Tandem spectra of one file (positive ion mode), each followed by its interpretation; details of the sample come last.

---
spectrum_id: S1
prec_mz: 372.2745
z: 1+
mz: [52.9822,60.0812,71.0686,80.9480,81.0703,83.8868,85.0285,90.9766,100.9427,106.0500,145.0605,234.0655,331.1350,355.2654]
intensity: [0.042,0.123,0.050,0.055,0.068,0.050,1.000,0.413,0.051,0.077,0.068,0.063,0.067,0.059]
annotation: [null,"C3H10N+",null,null,"C6H9+",null,"C4H5O2+",null,null,"C3H8NO3+",null,null,null,null]
-> CAR 13:1;O, C20H37NO5, [M+H]+; acylcarnitine by its class-specific fragments. RT = 356 s

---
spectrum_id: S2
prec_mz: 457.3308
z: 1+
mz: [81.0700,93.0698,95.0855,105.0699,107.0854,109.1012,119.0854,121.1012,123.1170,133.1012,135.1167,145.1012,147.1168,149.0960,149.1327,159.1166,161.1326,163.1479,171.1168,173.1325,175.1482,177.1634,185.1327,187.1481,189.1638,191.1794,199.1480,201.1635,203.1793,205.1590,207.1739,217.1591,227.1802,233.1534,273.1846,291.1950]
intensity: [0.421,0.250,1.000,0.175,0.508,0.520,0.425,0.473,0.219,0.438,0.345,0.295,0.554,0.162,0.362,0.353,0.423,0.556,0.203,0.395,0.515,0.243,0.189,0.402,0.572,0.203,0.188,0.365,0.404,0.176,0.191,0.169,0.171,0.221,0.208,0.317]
annotation: ["C6H9+","C7H9+","C7H11+","C8H9+","C8H11+","C8H13+","C9H11+","C9H13+","C9H15+","C10H13+","C10H15+","C11H13+","C11H15+","C10H13O+","C11H17+","C12H15+","C12H17+","C12H19+","C13H15+","C13H17+","C13H19+",null,null,"C14H19+","C14H21+",null,"C15H19+","C15H21+","C15H23+","C14H21O+","C14H23O+","C15H21O+",null,null,null,null]
-> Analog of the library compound (CC(=CCCC(C)C1CCC2(C)C3=CCC4C(C)(C)C(=O)CCC4(C)C3CCC12C)C(=O)O); mass difference +1.9793, +O -CH2. Formula C29H44O4, [M+H]+. The link is tentative. RT = 328 s

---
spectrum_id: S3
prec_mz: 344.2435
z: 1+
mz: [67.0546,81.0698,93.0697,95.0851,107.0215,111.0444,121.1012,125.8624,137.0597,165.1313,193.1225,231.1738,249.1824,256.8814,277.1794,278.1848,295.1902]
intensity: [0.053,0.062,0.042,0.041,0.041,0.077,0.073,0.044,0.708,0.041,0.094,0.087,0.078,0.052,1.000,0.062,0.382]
annotation: ["C5H7+","C6H9+","C7H9+","C7H11+",null,"C6H7O2+","C9H13+",null,"C8H9O2+",null,null,"C16H23O+ loss of C2H11NO4",null,null,"C17H25O3+ loss of CH9NO2",null,"C17H27O4+ loss of CH7NO"]
-> C18H34NO5+; most likely C18H30O5 as [M+NH4]+. No structure assigned. Estimated probability 0.95. RT = 356 s.
Structure candidates for C18H30O5 [M+NH4]+, most likely first: 11-(2-methoxy-3,4-dimethyl-5-oxofuran-2-yl)undecanoic acid, COC1(CCCCCCCCCCC(=O)O)OC(=O)C(C)=C1C 0.21; COC(=O)CCCCCCCCCCC1(O)OC(=O)C(C)=C1C 0.05; methyl 13-oxo-13-(2-oxooxolan-3-yl)tridecanoate, COC(=O)CCCCCCCCCCCC(=O)C1CCOC1=O 0.04; something else 0.70

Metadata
Sample origin: Mus musculus
Mass spectrometer: Q Exactive
Preparation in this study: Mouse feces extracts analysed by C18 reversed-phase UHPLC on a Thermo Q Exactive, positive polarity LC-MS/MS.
Medium: normal chow diet
Material: feces
Genotype: Fpr1 knockout
Dataset: SEED - Fpr1
Repository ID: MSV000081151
